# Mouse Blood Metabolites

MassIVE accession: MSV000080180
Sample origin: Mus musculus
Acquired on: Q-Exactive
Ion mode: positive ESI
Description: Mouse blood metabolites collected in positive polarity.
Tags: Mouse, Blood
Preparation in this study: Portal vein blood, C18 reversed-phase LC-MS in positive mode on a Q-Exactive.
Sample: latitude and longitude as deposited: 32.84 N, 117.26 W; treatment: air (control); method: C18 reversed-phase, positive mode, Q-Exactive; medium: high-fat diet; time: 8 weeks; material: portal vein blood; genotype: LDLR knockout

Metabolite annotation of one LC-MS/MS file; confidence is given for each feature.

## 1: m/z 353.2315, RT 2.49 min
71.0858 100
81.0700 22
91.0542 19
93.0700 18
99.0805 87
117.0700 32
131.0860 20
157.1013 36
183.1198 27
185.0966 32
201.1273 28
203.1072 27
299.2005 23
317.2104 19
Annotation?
Fragments: 157.1013 C12H13+, 99.0805 C6H11O+, 71.0858 C5H11+. Likely formula C20H32O5 ([M+H]+, ion C20H33O5+).
Structure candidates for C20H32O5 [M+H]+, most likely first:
13,14-dihydro-15-keto Prostaglandin E2, CCCCCC(=O)CCC1C(O)CC(=O)C1CC=CCCCC(=O)O 0.30
none of these 0.70

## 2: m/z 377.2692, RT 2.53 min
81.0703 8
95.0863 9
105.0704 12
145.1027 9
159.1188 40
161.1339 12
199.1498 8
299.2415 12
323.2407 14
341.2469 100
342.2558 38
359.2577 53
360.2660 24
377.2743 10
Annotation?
Main product ions: 359.2577 C23H35O3+, 341.2469 C23H33O2+, 161.1339 C12H17+, 105.0704 C8H9+. Likely formula C23H36O4 ([M+H]+, ion C23H37O4+). Likely class: Steroids and steroid derivatives.

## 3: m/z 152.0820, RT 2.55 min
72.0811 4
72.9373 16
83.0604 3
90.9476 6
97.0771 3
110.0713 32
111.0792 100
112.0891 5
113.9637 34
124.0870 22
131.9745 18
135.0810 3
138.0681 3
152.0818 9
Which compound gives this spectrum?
Assigned ions: 124.0870 C6H10N3+, 110.0713 C5H8N3+. Likely formula C7H9N3O ([M+H]+, ion C7H10N3O+).

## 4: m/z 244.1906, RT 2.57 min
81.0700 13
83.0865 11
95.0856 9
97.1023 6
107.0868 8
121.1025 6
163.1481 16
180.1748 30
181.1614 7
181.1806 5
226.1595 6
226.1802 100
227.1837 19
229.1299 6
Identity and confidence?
Main product ions: 226.1802 C13H24NO2+, 180.1748 C12H22N+, 163.1481 C12H19+, 81.0700 C6H9+. Likely formula C13H25NO3 ([M+H]+, ion C13H26NO3+). Likely class: Fatty Acyls.
Structure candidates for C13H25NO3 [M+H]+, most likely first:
13-amino-13-oxotridecanoic acid, NC(=O)CCCCCCCCCCCC(=O)O (in silico) 0.21
none of these 0.79

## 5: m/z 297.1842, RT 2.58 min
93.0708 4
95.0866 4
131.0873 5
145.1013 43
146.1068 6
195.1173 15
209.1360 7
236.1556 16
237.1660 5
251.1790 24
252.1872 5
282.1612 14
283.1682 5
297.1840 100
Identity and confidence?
Peaks explained: 283.1682 C19H23O2+, 251.1790 C19H23+, 195.1173 C15H15+, 145.1013 C11H13+. Ion formula C20H25O2+; adduct and structure open. Likely class: Prenol lipids.

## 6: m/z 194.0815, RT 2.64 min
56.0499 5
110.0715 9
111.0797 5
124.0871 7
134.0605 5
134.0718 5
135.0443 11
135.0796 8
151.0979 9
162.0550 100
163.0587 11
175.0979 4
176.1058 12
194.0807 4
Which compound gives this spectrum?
Main product ions: 162.0550 C9H8NO2+, 135.0796 C9H11O+, 135.0443 C8H7O2+, 134.0605 C8H8NO+, 111.0797 C7H11O+, 56.0499 C3H6N+. Ion formula C10H12NO3+; adduct and structure open.

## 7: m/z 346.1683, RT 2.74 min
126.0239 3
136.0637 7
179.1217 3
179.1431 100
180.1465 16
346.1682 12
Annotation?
Ion formula C16H28NO5S+; adduct and structure open.

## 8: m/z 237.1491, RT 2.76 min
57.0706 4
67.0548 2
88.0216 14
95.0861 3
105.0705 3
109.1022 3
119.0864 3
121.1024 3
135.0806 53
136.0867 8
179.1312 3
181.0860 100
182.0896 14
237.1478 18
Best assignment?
Ion formula C14H21O3+; adduct and structure open.

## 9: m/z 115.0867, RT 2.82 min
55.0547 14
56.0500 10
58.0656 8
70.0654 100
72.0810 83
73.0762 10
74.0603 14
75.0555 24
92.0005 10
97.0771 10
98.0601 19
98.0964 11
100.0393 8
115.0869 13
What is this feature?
Fragments: 98.0601 C5H8NO+, 75.0555 C2H7N2O+, 74.0603 C3H8NO+, 72.0810 C4H10N+, 70.0654 C4H8N+, 55.0547 C4H7+. Ion formula C5H11N2O+; adduct and structure open.

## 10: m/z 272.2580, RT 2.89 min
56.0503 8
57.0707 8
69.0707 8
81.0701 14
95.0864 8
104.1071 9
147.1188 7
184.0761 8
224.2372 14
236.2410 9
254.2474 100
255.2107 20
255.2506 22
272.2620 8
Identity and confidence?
Fragments: 254.2474 C16H32NO+, 224.2372 C15H30N+, 104.1071 C5H14NO+, 95.0864 C7H11+, 81.0701 C6H9+, 69.0707 C5H9+. Ion formula C16H34NO2+; adduct and structure open.
Structure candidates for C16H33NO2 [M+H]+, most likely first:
9-hydroxyhexadecanamide, CCCCCCCC(O)CCCCCCCC(N)=O 0.15
3-dehydrohexadecasphinganine, CCCCCCCCCCCCCC(=O)C(N)CO 0.11
none of these 0.74

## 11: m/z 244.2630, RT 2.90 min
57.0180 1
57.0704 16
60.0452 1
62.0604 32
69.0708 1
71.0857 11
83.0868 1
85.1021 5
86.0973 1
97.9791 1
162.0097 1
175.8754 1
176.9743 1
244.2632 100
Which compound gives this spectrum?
Main product ions: 62.0604 C2H8NO+, 57.0704 C4H9+. Likely formula C15H33NO ([M+H]+, ion C15H34NO+).
Structure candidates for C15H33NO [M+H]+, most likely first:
2-(tridecan-2-ylamino)ethanol, CCCCCCCCCCCC(C)NCCO 0.16
none of these 0.84

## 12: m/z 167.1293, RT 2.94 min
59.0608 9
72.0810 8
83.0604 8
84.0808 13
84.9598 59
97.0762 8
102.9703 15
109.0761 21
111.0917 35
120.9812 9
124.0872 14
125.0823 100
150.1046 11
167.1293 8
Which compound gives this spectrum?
Main product ions: 125.0823 C5H9N4+, 124.0872 C6H10N3+, 111.0917 C6H11N2+, 109.0761 C6H9N2+, 84.0808 C5H10N+, 59.0608 C2H7N2+. Ion formula C8H15N4+; adduct and structure open.

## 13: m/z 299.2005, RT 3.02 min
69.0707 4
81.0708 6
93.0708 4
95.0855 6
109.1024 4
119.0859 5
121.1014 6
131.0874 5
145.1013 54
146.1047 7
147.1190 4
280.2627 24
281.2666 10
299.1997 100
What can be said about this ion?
Main product ions: 145.1013 C11H13+, 121.1014 C9H13+, 119.0859 C9H11+, 109.1024 C8H13+, 95.0855 C7H11+, 81.0708 C6H9+. Ion formula C20H27O2+; adduct and structure open.
Structure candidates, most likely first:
CC(C)(O)c1ccc2c(c1)CCC1C(C)(C(=O)O)CCCC21C as [M+H-H2O]+ 0.24
C=CCc1ccc2c(c1)CCC1C(C)(C(=O)O)CCCC21C as [M+H]+ 0.05
3,4-didehydroretinoic acid, CC(C=CC1=C(C)C=CCC1(C)C)=CC=CC(C)=CC(=O)O as [M+H]+ 0.04
none of these 0.67

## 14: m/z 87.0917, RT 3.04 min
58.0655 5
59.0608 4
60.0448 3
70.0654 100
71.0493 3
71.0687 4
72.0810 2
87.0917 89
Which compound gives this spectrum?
Main product ions: 70.0654 C4H8N+, 58.0655 C3H8N+. Ion formula C4H11N2+; adduct and structure open.

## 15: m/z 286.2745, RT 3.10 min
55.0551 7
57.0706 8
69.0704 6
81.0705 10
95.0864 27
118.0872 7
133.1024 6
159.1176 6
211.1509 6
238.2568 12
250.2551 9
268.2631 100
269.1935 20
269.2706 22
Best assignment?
Fragments: 268.2631 C17H34NO+, 250.2551 C17H32N+, 95.0864 C7H11+, 81.0705 C6H9+, 57.0706 C4H9+, 55.0551 C4H7+. Likely formula C17H35NO2 ([M+H]+, ion C17H36NO2+).
Structure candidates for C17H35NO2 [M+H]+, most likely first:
3-dehydro-15-methylhexadecasphinganine, CC(C)CCCCCCCCCCCC(=O)C(N)CO 0.13
none of these 0.87

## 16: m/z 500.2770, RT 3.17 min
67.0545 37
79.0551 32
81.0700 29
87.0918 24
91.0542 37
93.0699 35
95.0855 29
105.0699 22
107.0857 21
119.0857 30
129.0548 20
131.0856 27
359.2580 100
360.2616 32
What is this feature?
Main product ions: 359.2580 C23H35O3+, 91.0542 C7H7+, 67.0545 C5H7+. Ion formula C25H43NO7P+; adduct and structure open. Likely class: Glycerophospholipids.

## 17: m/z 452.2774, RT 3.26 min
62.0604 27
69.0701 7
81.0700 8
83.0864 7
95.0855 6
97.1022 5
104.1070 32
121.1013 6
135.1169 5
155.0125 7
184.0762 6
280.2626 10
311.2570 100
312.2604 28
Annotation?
Main product ions: 311.2570 C19H35O3+, 280.2626 C18H34NO+, 104.1070 C5H14NO+, 62.0604 C2H8NO+. Ion formula C21H43NO7P+; adduct and structure open. Likely class: Glycerophospholipids.

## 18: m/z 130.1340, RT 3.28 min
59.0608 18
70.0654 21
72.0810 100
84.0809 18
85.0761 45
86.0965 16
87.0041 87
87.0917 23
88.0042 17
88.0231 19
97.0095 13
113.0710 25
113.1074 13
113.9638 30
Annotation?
Main product ions: 87.0917 C4H11N2+, 85.0761 C4H9N2+, 72.0810 C4H10N+, 70.0654 C4H8N+. Likely formula C6H15N3 ([M+H]+, ion C6H16N3+).
Structure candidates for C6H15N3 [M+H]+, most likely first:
N=CCNCCCCN (in silico) 0.17
none of these 0.83

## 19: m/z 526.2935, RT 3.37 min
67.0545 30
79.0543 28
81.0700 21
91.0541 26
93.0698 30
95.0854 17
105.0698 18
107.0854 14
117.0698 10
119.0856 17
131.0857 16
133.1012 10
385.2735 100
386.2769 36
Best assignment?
Fragments: 93.0698 C7H9+, 79.0543 C6H7+, 67.0545 C5H7+. Ion formula C27H45NO7P+; adduct and structure open. Likely class: Glycerophospholipids.

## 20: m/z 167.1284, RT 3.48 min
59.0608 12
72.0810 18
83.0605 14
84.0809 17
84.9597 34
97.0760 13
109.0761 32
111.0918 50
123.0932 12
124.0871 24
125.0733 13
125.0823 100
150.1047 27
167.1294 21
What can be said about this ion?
Ion formula C8H15N4+; adduct and structure open.

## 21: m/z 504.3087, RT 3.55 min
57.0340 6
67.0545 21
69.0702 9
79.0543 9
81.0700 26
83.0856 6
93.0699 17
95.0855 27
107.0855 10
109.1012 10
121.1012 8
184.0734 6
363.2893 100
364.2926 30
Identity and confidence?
Fragment formulas: 363.2893 C23H39O3+, 107.0855 C8H11+, 95.0855 C7H11+, 93.0699 C7H9+, 81.0700 C6H9+, 67.0545 C5H7+. Ion formula C25H47NO7P+; adduct and structure open. Likely class: Glycerophospholipids.

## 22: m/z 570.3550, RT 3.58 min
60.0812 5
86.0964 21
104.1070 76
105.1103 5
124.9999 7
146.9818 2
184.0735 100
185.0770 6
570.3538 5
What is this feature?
Peaks explained: 184.0735 C5H15NO4P+, 104.1070 C5H14NO+, 86.0964 C5H12N+. Likely formula C30H52NO7P ([M+H]+, ion C30H53NO7P+). Likely class: Glycerophospholipids.

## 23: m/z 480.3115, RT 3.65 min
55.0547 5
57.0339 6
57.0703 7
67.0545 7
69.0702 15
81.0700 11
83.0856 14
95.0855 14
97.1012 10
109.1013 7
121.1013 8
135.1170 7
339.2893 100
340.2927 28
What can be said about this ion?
Assigned ions: 339.2893 C21H39O3+, 97.1012 C7H13+, 95.0855 C7H11+, 83.0856 C6H11+, 81.0700 C6H9+, 69.0702 C5H9+. Ion formula C23H47NO7P+; adduct and structure open. Likely class: Glycerophospholipids.

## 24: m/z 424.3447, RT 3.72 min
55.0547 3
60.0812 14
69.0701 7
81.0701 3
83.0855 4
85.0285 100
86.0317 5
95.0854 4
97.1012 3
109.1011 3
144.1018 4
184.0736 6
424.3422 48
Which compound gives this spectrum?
Fragment formulas: 85.0285 C4H5O2+, 83.0855 C6H11+, 69.0701 C5H9+, 60.0812 C3H10N+. Ion formula C25H46NO4+; adduct and structure open. Likely class: Fatty Acyls.

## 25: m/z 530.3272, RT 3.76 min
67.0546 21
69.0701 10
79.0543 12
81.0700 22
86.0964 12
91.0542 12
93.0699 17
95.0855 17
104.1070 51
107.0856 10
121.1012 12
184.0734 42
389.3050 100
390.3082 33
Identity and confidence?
Ion formula C27H49NO7P+; adduct and structure open. Likely class: Glycerophospholipids.

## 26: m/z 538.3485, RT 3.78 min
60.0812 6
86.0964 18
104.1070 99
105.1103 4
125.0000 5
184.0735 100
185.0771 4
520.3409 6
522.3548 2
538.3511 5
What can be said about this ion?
Lipid LPC 18:1;O (C26H52NO8P, [M+H]+); chains and positions are not fixed.

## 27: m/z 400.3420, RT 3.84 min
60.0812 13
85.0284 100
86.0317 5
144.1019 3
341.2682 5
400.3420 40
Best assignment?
Peaks explained: 341.2682 C20H37O4+, 85.0284 C4H5O2+, 60.0812 C3H10N+. Ion formula C23H46NO4+; adduct and structure open. Likely class: Fatty Acyls.

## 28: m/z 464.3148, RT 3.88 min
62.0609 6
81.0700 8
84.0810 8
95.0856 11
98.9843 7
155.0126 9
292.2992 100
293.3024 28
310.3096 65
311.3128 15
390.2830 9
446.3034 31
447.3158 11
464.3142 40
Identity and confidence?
Peaks explained: 310.3096 C20H40NO+, 292.2992 C20H38N+. Likely formula C23H46NO6P ([M+H]+, ion C23H47NO6P+). Likely class: Glycerophospholipids.
Structure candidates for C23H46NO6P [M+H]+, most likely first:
CCCCCC=CCC=CCCCCCCCCNCCOP(=O)(O)OCC(O)CO (in silico) 0.13
none of these 0.87

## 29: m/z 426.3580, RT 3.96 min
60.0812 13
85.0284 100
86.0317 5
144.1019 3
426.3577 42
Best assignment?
Peaks explained: 85.0284 C4H5O2+, 60.0812 C3H10N+. Ion formula C25H48NO4+; adduct and structure open. Likely class: Fatty Acyls.

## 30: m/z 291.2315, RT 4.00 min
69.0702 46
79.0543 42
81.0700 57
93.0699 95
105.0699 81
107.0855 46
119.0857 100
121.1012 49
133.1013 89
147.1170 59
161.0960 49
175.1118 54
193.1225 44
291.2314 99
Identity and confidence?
Assigned ions: 133.1013 C10H13+, 119.0857 C9H11+, 93.0699 C7H9+. Ion formula C19H31O2+; adduct and structure open.
